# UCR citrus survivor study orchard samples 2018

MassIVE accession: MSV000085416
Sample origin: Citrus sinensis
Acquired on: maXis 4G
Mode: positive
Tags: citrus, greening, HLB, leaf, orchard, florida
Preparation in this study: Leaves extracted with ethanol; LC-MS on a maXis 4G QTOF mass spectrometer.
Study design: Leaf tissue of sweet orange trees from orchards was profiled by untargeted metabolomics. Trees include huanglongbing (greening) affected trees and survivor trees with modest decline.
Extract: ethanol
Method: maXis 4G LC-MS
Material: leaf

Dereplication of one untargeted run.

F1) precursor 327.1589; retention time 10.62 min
TALL [above 40% of base peak]: 327.1596 [precursor]. MEDIUM [10-40%]: 271.0970 [C16H15O4+ (loss of C4H8)], 239.0700 [C15H11O3+ (loss of C5H12O)]. SHORT [below 10%]: 297.1128 [C18H17O4+ (loss of C2H6)], 285.1108 [C17H17O4+ (loss of C3H6)], 259.0952 [C15H15O4+ (loss of C5H8)], 255.0626, 253.0854 [C16H13O3+ (loss of C4H10O)], 241.0482, 183.0805 [C13H11O+].
-> Ion C20H23O4+, likely [M+H]+ of C20H22O4; structure open.
Candidates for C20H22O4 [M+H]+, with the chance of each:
Dentatin, C=CC(C)(C)c1c2c(c(OC)c3ccc(=O)oc13)C=CC(C)(C)O2 0.29
C=CC(C)(C)c1c(OC)c2c(c3ccc(=O)oc13)OC(C)(C)C=C2 0.17
other 0.54

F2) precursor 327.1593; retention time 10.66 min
TALL [above 40% of base peak]: 327.1596 [precursor]. MEDIUM [10-40%]: 297.1131 [C18H17O4+ (loss of C2H6)], 271.0955 [C16H15O4+ (loss of C4H8)], 239.0708 [C15H11O3+ (loss of C5H12O)]. SHORT [below 10%]: 285.1128 [C17H17O4+ (loss of C3H6)], 259.0972 [C15H15O4+ (loss of C5H8)], 253.0889, 241.0482, 217.0497 [C12H9O4+], 213.0540 [C13H9O3+].
-> Ion C20H23O4+, likely [M+H]+ of C20H22O4; structure open.
Candidates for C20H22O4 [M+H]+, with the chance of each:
Dentatin, C=CC(C)(C)c1c2c(c(OC)c3ccc(=O)oc13)C=CC(C)(C)O2 0.29
C=CC(C)(C)c1c(OC)c2c(c3ccc(=O)oc13)OC(C)(C)C=C2 0.17
other 0.54

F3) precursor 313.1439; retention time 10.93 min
TALL [above 40% of base peak]: 313.1441 [precursor], 257.0804 [C15H13O4+ (loss of C4H8)], 215.0326. MEDIUM [10-40%]: 311.1281, 271.0933, 258.0858, 229.0853 [C14H13O3+ (loss of C5H8O)], 213.0544 [C13H9O3+], 211.0782, 185.0603 [C12H9O2+].
-> The ion is C19H21O4+. Possibly formed in the source.

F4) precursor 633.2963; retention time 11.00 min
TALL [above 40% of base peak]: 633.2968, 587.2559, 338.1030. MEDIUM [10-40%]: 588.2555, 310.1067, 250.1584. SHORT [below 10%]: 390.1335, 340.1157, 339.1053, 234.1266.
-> Unassigned.

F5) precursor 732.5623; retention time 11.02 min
TALL [above 40% of base peak]: 571.5134, 570.5103 [C34H68NO5+]. MEDIUM [10-40%]: 553.5016, 552.4995 [C34H66NO4+], 298.2731 [C18H36NO2+], 280.2639 [C18H34NO+], 262.2536 [C18H32N+]. SHORT [below 10%]: 572.5162, 534.4881 [C34H64NO3+], 272.2579 [C16H34NO2+].
-> Ion C40H78NO10+, likely [M+H]+ of C40H77NO10; structure open.

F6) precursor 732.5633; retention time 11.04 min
TALL [above 40% of base peak]: 571.5120, 570.5096 [C34H68NO5+]. MEDIUM [10-40%]: 552.5008 [C34H66NO4+]. SHORT [below 10%]: 572.5142, 553.5030, 534.4890 [C34H64NO3+], 298.2745, 280.2636 [C18H34NO+], 262.2528 [C18H32N+].
-> Ion C40H78NO10+, likely [M+H]+ of C40H77NO10; structure open.

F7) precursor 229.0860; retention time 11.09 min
TALL [above 40% of base peak]: 229.0863 [precursor]. MEDIUM [10-40%]: 175.0386 [C10H7O3+ (loss of C4H6)]. SHORT [below 10%]: 214.0608, 213.0536 [C13H9O3+ (loss of CH4)], 201.0538 [C12H9O3+ (loss of C2H4)], 187.0772, 187.0389 [C11H7O3+ (loss of C3H6)], 176.0422, 159.0430, 131.0484 [C9H7O+ (loss of C5H6O2)].
-> The ion is C14H13O3+. Likely class: Coumarins and derivatives.

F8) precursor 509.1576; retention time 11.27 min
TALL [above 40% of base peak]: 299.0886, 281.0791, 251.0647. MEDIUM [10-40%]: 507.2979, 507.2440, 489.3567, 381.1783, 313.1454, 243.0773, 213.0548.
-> No annotation.

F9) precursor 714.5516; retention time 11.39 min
TALL [above 40% of base peak]: 554.5125 [C34H68NO4+], 262.2533 [C18H32N+]. MEDIUM [10-40%]: 697.5399, 696.5414 [C40H74NO8+ (loss of H2O)], 555.5160, 535.4926, 534.4925, 280.2654, 263.2568, 250.2515.
-> The ion is C40H76NO9+. This ion alone may not settle the call.

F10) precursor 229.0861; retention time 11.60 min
TALL [above 40% of base peak]: 229.0865 [precursor]. MEDIUM [10-40%]: 175.0392 [C10H7O3+ (loss of C4H6)]. SHORT [below 10%]: 214.0624 [C13H10O3+•], 213.0548 [C13H9O3+ (loss of CH4)], 201.0556 [C12H9O3+ (loss of C2H4)], 187.0743, 187.0391 [C11H7O3+ (loss of C3H6)], 159.0445 [C10H7O2+ (loss of C4H6O)], 147.0443 [C9H7O2+ (loss of C5H6O)], 131.0484 [C9H7O+ (loss of C5H6O2)].
-> The ion is C14H13O3+. Likely class: Coumarins and derivatives.

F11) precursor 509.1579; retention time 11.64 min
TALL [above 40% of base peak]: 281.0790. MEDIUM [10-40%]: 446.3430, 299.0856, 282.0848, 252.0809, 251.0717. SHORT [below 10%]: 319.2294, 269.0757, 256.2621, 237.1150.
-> No annotation.

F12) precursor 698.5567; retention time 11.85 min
TALL [above 40% of base peak]: 262.2523 [C18H32N+]. MEDIUM [10-40%]: 681.5490, 680.5491 [C40H74NO7+ (loss of H2O)], 519.5001, 518.4958 [C34H64NO2+], 280.2619, 263.2570. SHORT [below 10%]: 575.5023 [C37H67O4+], 500.4896, 313.1452.
-> Ion C40H76NO8+, likely [M+H]+ of C40H75NO8; structure open. Likely class: Sphingolipids.

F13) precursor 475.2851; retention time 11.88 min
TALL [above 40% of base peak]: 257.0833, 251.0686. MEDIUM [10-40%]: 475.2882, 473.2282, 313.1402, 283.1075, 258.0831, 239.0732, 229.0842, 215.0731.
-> No confident match or formula.

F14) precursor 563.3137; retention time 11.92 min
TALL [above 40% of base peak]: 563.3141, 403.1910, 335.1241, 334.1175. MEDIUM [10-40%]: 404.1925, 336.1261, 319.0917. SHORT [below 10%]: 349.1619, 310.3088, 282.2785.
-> Unassigned.

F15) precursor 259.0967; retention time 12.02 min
TALL [above 40% of base peak]: 259.0973 [precursor]. MEDIUM [10-40%]: 229.0490 [C13H9O4+ (loss of C2H6)]. SHORT [below 10%]: 244.0743 [C14H12O4+•], 243.0656 [C14H11O4+ (loss of CH4)], 227.0692 [C14H11O3+ (loss of CH4O)], 217.0501 [C12H9O4+ (loss of C3H6)], 213.0562, 205.0494 [C11H9O4+ (loss of C4H6)], 201.0538 [C12H9O3+ (loss of C3H6O)], 189.0544 [C11H9O3+ (loss of C4H6O)].
-> The ion is C15H15O4+. Possibly formed in the source.

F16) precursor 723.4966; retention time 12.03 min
TALL [above 40% of base peak]: 598.4892, 597.4877. MEDIUM [10-40%]: 723.4948 [precursor], 599.4952, 183.0431 [C12H7O2+]. SHORT [below 10%]: 337.2760, 261.2212 [C18H29O+], 217.1217 [C14H17O2+], 121.0999, 93.0703 [C7H9+].
-> Ion C41H72O8P+, likely [M+H]+ of C41H71O8P; structure open.
Candidates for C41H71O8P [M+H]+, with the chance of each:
CCC=CCC=CCC=CCCCCCCCC(=O)OC(COC(=O)CCCCCCCC=CCC=CCCCCC)COP(=O)(O)OCC 0.47
other 0.53

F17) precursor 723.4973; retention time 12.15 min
TALL [above 40% of base peak]: 598.4917, 597.4891 [C39H65O4+]. MEDIUM [10-40%]: 723.4967 [precursor], 337.2726 [C21H37O3+], 183.0420 [C5H12O5P+], 121.0989. SHORT [below 10%]: 263.2414, 159.1142, 119.0848 [C9H11+], 95.0844.
-> Ion C41H72O8P+, likely [M+H]+ of C41H71O8P; structure open.
Candidates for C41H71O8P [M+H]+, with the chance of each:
CCC=CCC=CCC=CCCCCCCCC(=O)OC(COC(=O)CCCCCCCC=CCC=CCCCCC)COP(=O)(O)OCC 0.47
other 0.53

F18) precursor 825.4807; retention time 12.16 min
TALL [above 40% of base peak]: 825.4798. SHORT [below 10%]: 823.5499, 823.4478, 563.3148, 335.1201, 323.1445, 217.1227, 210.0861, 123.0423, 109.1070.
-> Unknown.

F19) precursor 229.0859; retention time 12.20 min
TALL [above 40% of base peak]: 229.0861 [precursor]. MEDIUM [10-40%]: 175.0388 [C10H7O3+ (loss of C4H6)]. SHORT [below 10%]: 214.0621 [C13H10O3+•], 213.0555 [C13H9O3+ (loss of CH4)], 201.0554 [C12H9O3+ (loss of C2H4)], 187.0774, 187.0383 [C11H7O3+ (loss of C3H6)], 176.0413, 159.0434 [C10H7O2+ (loss of C4H6O)], 131.0484 [C9H7O+ (loss of C5H6O2)].
-> The ion is C14H13O3+.

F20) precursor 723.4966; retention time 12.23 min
TALL [above 40% of base peak]: 598.4936, 597.4883. MEDIUM [10-40%]: 599.5008 [C39H67O4+]. SHORT [below 10%]: 723.5056, 183.0398, 159.1172 [C12H15+], 135.1166 [C10H15+], 123.0424, 121.1009 [C9H13+], 95.0857 [C7H11+].
-> Ion C41H72O8P+, likely [M+H]+ of C41H71O8P; structure open.
Candidates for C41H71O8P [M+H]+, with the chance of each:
CCC=CCC=CCC=CCCCCCCCC(=O)OC(COC(=O)CCCCCCCC=CCC=CCCCCC)COP(=O)(O)OCC 0.47
other 0.53

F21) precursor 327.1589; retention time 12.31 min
TALL [above 40% of base peak]: 327.1595 [precursor]. MEDIUM [10-40%]: 285.1115 [C17H17O4+ (loss of C3H6)], 271.0955 [C16H15O4+ (loss of C4H8)], 239.0706 [C15H11O3+ (loss of C5H12O)]. SHORT [below 10%]: 297.1115 [C18H17O4+ (loss of C2H6)], 259.0962 [C15H15O4+ (loss of C5H8)], 255.0650 [C15H11O4+ (loss of C5H12)], 253.0876, 241.0512, 203.0349 [C11H7O4+].
-> Ion C20H23O4+, likely [M+H]+ of C20H22O4; structure open.
Candidates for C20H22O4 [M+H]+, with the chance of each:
Dentatin, C=CC(C)(C)c1c2c(c(OC)c3ccc(=O)oc13)C=CC(C)(C)O2 0.29
C=CC(C)(C)c1c(OC)c2c(c3ccc(=O)oc13)OC(C)(C)C=C2 0.17
other 0.54

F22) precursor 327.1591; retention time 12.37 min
TALL [above 40% of base peak]: 327.1593. MEDIUM [10-40%]: 297.1122 [C18H17O4+ (loss of C2H6)], 285.1107 [C17H17O4+ (loss of C3H6)], 271.0962 [C16H15O4+ (loss of C4H8)], 239.0702 [C15H11O3+ (loss of C5H12O)]. SHORT [below 10%]: 272.0995, 259.0975 [C15H15O4+ (loss of C5H8)], 241.0498 [C14H9O4+ (loss of C6H14)], 211.0756 [C14H11O2+], 183.0805 [C13H11O+].
-> The ion is C20H23O4+.

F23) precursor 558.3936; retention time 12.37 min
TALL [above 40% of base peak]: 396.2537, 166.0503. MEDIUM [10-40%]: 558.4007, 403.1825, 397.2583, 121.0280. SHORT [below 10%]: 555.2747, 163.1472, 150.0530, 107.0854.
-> No annotation.

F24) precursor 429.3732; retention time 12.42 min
TALL [above 40% of base peak]: 429.3742 [precursor]. MEDIUM [10-40%]: 165.0906 [C10H13O2+]. SHORT [below 10%]: 427.1953, 205.1217 [C13H17O2+], 201.1277 [C14H17O+], 191.1075 [C12H15O2+], 177.0916 [C11H13O2+], 163.1103, 149.0927, 135.0813 [C9H11O+].
-> The ion is C29H49O2+.
Candidates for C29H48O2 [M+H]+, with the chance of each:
Cc1c(C)c2c(c(C)c1O)CCC(C)(C=CCC(C)CCCC(C)CCCC(C)C)O2 0.26
other 0.74

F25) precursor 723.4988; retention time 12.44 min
TALL [above 40% of base peak]: 598.4936 [C39H66O4+•], 597.4883. MEDIUM [10-40%]: 599.4925, 135.1177 [C10H15+], 119.0829, 81.0699 [C6H9+]. SHORT [below 10%]: 685.4369, 594.4520, 261.1940, 123.1196.
-> Ion C41H72O8P+, likely [M+H]+ of C41H71O8P; structure open.
Candidates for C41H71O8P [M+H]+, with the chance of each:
CCC=CCC=CCC=CCCCCCCCC(=O)OC(COC(=O)CCCCCCCC=CCC=CCCCCC)COP(=O)(O)OCC 0.47
other 0.53

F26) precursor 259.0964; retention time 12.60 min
TALL [above 40% of base peak]: 259.0970 [precursor]. MEDIUM [10-40%]: 229.0489 [C13H9O4+ (loss of C2H6)]. SHORT [below 10%]: 244.0718 [C14H12O4+•], 243.0666, 230.0534, 227.0691 [C14H11O3+ (loss of CH4O)], 217.0502 [C12H9O4+ (loss of C3H6)], 205.0493 [C11H9O4+ (loss of C4H6)], 201.0536 [C12H9O3+ (loss of C3H6O)], 189.0551 [C11H9O3+ (loss of C4H6O)].
-> Ion C15H15O4+, likely [M+H]+ of C15H14O4; structure open.
Candidates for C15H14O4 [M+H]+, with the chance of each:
Xanthoxyletin, COc1c2c(cc3oc(=O)ccc13)OC(C)(C)C=C2 0.24
5-Methoxyseselin, COc1cc2c(c3oc(=O)ccc13)C=CC(C)(C)O2 0.07
other 0.69

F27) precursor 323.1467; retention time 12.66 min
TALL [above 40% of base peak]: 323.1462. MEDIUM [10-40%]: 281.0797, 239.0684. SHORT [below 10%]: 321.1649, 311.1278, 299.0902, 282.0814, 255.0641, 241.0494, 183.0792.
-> No annotation.

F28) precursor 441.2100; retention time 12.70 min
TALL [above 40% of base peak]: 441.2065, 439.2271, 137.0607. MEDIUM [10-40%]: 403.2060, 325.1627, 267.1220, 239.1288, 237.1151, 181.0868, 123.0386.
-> Not annotated.

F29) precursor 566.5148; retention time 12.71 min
TALL [above 40% of base peak]: 549.5104, 548.5048 [C35H66NO3+ (loss of H2O)], 310.3089 [C20H40NO+], 282.2775, 276.2693 [C19H34N+]. MEDIUM [10-40%]: 531.4959, 530.4952 [C35H64NO2+ (loss of 2 H2O)], 294.2811, 277.2729, 264.2673 [C18H34N+].
-> Ion C35H68NO4+, likely [M+H]+ of C35H67NO4; structure open.

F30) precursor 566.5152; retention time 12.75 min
TALL [above 40% of base peak]: 549.5090, 548.5053 [C35H66NO3+ (loss of H2O)], 530.4942 [C35H64NO2+ (loss of 2 H2O)], 276.2689 [C19H34N+]. MEDIUM [10-40%]: 531.4968, 310.3110 [C20H40NO+], 294.2802 [C19H36NO+], 282.2791 [C18H36NO+], 277.2736, 264.2691 [C18H34N+].
-> Ion C35H68NO4+, likely [M+H]+ of C35H67NO4; structure open.
